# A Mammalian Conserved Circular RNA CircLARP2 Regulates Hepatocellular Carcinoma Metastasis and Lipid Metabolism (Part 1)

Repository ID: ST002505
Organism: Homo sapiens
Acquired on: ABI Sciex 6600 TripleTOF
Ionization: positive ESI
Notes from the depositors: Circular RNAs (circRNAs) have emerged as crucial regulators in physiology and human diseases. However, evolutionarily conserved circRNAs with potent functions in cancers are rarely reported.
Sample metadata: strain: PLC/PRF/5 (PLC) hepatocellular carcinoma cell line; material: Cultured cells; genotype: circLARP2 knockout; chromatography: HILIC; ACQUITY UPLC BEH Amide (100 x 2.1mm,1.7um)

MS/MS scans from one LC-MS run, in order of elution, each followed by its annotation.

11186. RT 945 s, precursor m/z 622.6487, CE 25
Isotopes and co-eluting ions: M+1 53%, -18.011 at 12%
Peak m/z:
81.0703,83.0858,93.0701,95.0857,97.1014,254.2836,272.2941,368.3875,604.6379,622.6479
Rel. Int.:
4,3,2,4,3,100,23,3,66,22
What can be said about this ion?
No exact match. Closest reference: Cer 42:0;O2 ([M+H]+ 652.6602), shifted by -30.0106 (-CH2O). That gives C41H83NO2 ([M+H]+). The formula is firmer than the structure.
Peak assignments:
- 95.0857: C7H11+
- 97.1014: C7H13+
- 254.2836: C17H36N+
- 272.2941: C17H38NO+
- 604.6379: C41H82NO+ (H2O lost)
- 622.6479: C41H84NO2+ precursor

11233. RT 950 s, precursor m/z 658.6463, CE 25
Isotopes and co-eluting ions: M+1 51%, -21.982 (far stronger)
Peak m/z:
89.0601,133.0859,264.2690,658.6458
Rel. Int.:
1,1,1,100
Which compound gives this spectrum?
Likely formula C42H85NO2 ([M+Na]+, ion C42H85NNaO2+). Another ion of the same compound would help confirm this. (p = 0.93).
Peak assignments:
- 264.2690: C18H34N+
- 658.6458: C42H85NNaO2+ precursor

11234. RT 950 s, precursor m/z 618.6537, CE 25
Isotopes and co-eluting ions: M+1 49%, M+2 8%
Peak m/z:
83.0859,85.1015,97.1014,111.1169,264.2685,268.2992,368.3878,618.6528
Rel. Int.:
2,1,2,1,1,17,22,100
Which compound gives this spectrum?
Ion formula C42H84NO+; adduct and structure open. (p = 0.96).
Peak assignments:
- 83.0859: C6H11+
- 97.1014: C7H13+
- 111.1169: C8H15+
- 264.2685: C18H34N+
- 268.2992: C18H38N+
- 368.3878: C24H50NO+
- 618.6528: C42H84NO+ precursor

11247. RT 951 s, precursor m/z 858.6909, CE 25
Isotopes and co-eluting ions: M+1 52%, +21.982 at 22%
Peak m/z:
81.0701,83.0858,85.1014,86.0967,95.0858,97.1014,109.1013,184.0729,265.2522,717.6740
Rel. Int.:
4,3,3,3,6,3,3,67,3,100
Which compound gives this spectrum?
Ion formula C49H97NO8P+; adduct and structure open. Likely class: Glycerophospholipids. (p = 1.00).
Peak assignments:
- 81.0701: C6H9+
- 95.0858: C7H11+
- 184.0729: C5H15NO4P+
- 717.6740: C47H89O4+ (C2H8NO4P lost)

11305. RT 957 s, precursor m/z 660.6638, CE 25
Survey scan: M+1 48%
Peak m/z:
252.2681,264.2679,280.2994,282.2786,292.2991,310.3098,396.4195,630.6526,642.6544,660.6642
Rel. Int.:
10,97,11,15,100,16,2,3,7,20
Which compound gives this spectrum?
Ion formula C44H86NO2+; adduct and structure open. (p = 1.00).
Peak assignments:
- 252.2681: C17H34N+
- 264.2679: C18H34N+
- 280.2994: C19H38N+
- 282.2786: C18H36NO+
- 292.2991: C20H38N+
- 310.3098: C20H40NO+
- 642.6544: C44H84NO+ (H2O lost)
- 660.6642: C44H86NO2+ precursor

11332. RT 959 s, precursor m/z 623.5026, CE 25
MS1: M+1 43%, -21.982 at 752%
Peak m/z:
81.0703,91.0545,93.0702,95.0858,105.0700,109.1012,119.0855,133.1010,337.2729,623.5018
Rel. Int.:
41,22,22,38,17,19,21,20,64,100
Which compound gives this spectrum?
Likely formula C41H68O5 ([M+H-H2O]+, ion C41H67O4+). Likely class: Glycerolipids. (p = 0.92).
Peak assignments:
- 81.0703: C6H9+
- 91.0545: C7H7+
- 93.0702: C7H9+
- 95.0858: C7H11+
- 105.0700: C8H9+
- 109.1012: C8H13+
- 119.0855: C9H11+
- 133.1010: C10H13+
- 337.2729: C21H37O3+
- 623.5018: C41H67O4+ precursor

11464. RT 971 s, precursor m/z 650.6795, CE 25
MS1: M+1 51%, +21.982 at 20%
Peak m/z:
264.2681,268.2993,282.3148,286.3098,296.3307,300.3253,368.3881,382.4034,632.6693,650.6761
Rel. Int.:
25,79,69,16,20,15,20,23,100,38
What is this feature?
Likely formula C43H87NO2 ([M+H]+, ion C43H88NO2+). (p = 0.96).
Peak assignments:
- 264.2681: C18H34N+
- 268.2993: C18H38N+
- 282.3148: C19H40N+
- 286.3098: C18H40NO+
- 296.3307: C20H42N+
- 300.3253: C19H42NO+
- 368.3881: C24H50NO+
- 382.4034: C25H52NO+
- 632.6693: C43H86NO+ (H2O lost)
- 650.6761: C43H88NO2+ precursor
Candidates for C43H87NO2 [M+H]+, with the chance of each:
- CCCCCCCCCCCCCCCCCCCCCCCCC(=O)NC(C)C(O)CCCCCCCCCCCCCCC (in silico), p=11%
- CCCCCCCCCCCCCCCCCCCCCCCCC(=O)NCCC(O)CCCCCCCCCCCCCCC (in silico), p=3%
- something else, p=86%

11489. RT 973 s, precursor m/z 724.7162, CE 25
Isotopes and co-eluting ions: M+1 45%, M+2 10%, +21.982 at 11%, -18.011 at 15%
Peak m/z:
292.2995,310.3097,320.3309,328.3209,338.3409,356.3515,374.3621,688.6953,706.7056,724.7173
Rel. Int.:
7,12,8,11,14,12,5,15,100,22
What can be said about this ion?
Likely formula C46H93NO4 ([M+H]+, ion C46H94NO4+). (p = 0.93).
Peak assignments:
- 292.2995: C20H38N+
- 310.3097: C20H40NO+
- 320.3309: C22H42N+
- 328.3209: C20H42NO2+
- 338.3409: C22H44NO+
- 356.3515: C22H46NO2+
- 374.3621: C22H48NO3+
- 688.6953: C46H90NO2+ (2 H2O lost)
- 706.7056: C46H92NO3+ (H2O lost)
- 724.7173: C46H94NO4+ precursor

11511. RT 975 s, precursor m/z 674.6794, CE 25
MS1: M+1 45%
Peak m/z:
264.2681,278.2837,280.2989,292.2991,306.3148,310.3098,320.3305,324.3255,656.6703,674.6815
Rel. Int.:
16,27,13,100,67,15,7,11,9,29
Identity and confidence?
Ion formula C45H88NO2+; adduct and structure open. Likely class: Sphingolipids. (p = 0.98).
Peak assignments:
- 264.2681: C18H34N+
- 278.2837: C19H36N+
- 292.2991: C20H38N+
- 306.3148: C21H40N+
- 310.3098: C20H40NO+
- 320.3305: C22H42N+
- 324.3255: C21H42NO+
- 656.6703: C45H86NO+ (H2O lost)
- 674.6815: C45H88NO2+ precursor

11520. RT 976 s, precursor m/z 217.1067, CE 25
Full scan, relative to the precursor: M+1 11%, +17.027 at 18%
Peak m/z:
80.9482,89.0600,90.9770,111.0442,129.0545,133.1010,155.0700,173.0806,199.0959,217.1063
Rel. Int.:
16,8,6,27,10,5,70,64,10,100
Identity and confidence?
Ion formula C10H17O5+; adduct and structure open. (p = 0.95).
Peak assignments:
- 89.0600: C4H9O2+ (C6H8O3 lost)
- 111.0442: C6H7O2+ (C4H10O3 lost)
- 129.0545: C6H9O3+ (C4H8O2 lost)
- 155.0700: C8H11O3+ (C2H6O2 lost)
- 173.0806: C8H13O4+ (C2H4O lost)
- 199.0959: C10H15O4+ (H2O lost)
- 217.1063: C10H17O5+ precursor

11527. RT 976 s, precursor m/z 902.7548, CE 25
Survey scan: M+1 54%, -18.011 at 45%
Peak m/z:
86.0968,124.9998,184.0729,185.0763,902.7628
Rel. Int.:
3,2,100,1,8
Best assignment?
Lipid PC 44:0 (C52H104NO8P, [M+H]+); chains and positions are not fixed. (p = 1.00).
Peak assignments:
- 184.0729: C5H15NO4P+
- 902.7628: C52H105NO8P+ precursor

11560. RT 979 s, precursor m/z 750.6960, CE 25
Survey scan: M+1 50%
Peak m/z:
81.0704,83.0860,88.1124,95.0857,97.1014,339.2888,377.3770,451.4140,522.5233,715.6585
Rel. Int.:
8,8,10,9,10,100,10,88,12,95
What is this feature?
Ion formula C47H92NO5+; adduct and structure open. Likely class: Glycerolipids. (p = 1.00).
Peak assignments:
- 81.0704: C6H9+
- 83.0860: C6H11+
- 95.0857: C7H11+
- 97.1014: C7H13+
- 339.2888: C21H39O3+
- 377.3770: C26H49O+
- 451.4140: C29H55O3+
- 522.5233: C34H68NO2+
- 715.6585: C47H87O4+ (H2O + NH3 lost)

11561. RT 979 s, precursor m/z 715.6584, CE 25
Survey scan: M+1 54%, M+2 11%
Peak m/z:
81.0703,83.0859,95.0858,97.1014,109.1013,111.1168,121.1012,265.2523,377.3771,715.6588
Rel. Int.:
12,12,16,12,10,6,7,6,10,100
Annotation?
Ion formula C47H87O4+; adduct and structure open. (p = 0.97).
Peak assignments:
- 81.0703: C6H9+
- 83.0859: C6H11+
- 95.0858: C7H11+
- 97.1014: C7H13+
- 109.1013: C8H13+
- 111.1168: C8H15+
- 121.1012: C9H13+
- 265.2523: C18H33O+
- 377.3771: C26H49O+
- 715.6588: C47H87O4+ precursor

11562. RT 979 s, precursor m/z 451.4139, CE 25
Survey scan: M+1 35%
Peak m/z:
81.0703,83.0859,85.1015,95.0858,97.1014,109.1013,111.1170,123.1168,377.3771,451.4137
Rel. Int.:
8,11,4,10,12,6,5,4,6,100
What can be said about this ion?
Ion formula C29H55O3+; adduct and structure open. Likely class: Glycerolipids. (p = 0.99) May be an in-source fragment of 11560.
Peak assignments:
- 81.0703: C6H9+
- 83.0859: C6H11+
- 85.1015: C6H13+
- 95.0858: C7H11+
- 97.1014: C7H13+
- 109.1013: C8H13+
- 111.1170: C8H15+
- 123.1168: C9H15+
- 377.3771: C26H49O+ (C3H6O2 lost)
- 451.4137: C29H55O3+ precursor

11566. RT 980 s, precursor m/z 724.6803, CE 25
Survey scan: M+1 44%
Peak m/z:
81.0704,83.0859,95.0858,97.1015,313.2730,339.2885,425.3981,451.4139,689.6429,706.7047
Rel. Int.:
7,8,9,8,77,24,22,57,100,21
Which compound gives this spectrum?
Lipid: DG 42:1 (C45H86O5, [M+NH4]+). Only the total of carbons and double bonds is known.
Peak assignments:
- 81.0704: C6H9+
- 83.0859: C6H11+
- 95.0858: C7H11+
- 97.1015: C7H13+
- 313.2730: C19H37O3+
- 339.2885: C21H39O3+
- 425.3981: C27H53O3+
- 451.4139: C29H55O3+
- 689.6429: C45H85O4+ (H2O + NH3 lost)

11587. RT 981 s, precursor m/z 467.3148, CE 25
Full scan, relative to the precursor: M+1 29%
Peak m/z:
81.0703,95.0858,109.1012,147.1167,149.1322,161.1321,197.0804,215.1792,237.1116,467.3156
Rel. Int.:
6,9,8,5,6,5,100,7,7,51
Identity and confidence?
Ion formula C30H43O4+; adduct and structure open. (p = 0.90).
Peak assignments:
- 81.0703: C6H9+
- 95.0858: C7H11+
- 109.1012: C8H13+
- 147.1167: C11H15+
- 149.1322: C11H17+
- 161.1321: C12H17+
- 197.0804: C10H13O4+
- 215.1792: C16H23+
- 237.1116: C13H17O4+
- 467.3156: C30H43O4+ precursor

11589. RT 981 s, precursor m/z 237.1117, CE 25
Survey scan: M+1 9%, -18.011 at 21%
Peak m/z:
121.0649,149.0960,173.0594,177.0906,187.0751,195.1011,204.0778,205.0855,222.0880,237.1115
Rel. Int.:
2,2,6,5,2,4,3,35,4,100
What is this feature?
Ion formula C13H17O4+; adduct and structure open. Likely class: Benzopyrans. (p = 1.00).
Peak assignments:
- 121.0649: C8H9O+ (C5H8O3 lost)
- 149.0960: C10H13O+ (C3H4O3 lost)
- 173.0594: C11H9O2+ (C2H8O2 lost)
- 177.0906: C11H13O2+ (C2H4O2 lost)
- 187.0751: C12H11O2+ (CH6O2 lost)
- 195.1011: C11H15O3+ (C2H2O lost)
- 205.0855: C12H13O3+ (CH4O lost)
- 222.0880: C12H14O4+•
- 237.1115: C13H17O4+ precursor

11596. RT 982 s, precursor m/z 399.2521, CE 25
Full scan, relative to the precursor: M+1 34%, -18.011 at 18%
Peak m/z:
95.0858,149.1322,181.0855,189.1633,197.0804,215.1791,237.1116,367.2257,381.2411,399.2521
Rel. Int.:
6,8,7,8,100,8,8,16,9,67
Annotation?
Ion formula C25H35O4+; adduct and structure open. (p = 0.98).
Peak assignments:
- 95.0858: C7H11+
- 149.1322: C11H17+
- 181.0855: C10H13O3+
- 189.1633: C14H21+
- 197.0804: C10H13O4+
- 215.1791: C16H23+ (C9H12O4 lost)
- 237.1116: C13H17O4+ (C12H18 lost)
- 399.2521: C25H35O4+ precursor

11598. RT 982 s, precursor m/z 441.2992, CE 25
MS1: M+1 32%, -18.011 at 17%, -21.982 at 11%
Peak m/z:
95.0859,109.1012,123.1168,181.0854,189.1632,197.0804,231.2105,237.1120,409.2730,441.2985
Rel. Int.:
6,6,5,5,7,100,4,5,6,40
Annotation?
Best ion formula, uncertain: C28H41O4+. (p = 0.89).
Peak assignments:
- 95.0859: C7H11+
- 109.1012: C8H13+
- 123.1168: C9H15+
- 181.0854: C10H13O3+
- 189.1632: C14H21+
- 197.0804: C10H13O4+
- 231.2105: C17H27+
- 237.1120: C13H17O4+
- 409.2730: C27H37O3+ (CH4O lost)
- 441.2985: C28H41O4+ precursor

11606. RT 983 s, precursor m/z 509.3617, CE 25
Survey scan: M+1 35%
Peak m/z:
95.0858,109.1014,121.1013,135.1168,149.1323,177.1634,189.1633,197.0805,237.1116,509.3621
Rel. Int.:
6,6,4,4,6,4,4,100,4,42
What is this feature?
Best ion formula, uncertain: C33H49O4+. (p = 0.59).
Peak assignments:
- 95.0858: C7H11+
- 109.1014: C8H13+
- 149.1323: C11H17+
- 177.1634: C13H21+
- 189.1633: C14H21+
- 197.0805: C10H13O4+
- 237.1116: C13H17O4+
- 509.3621: C33H49O4+ precursor
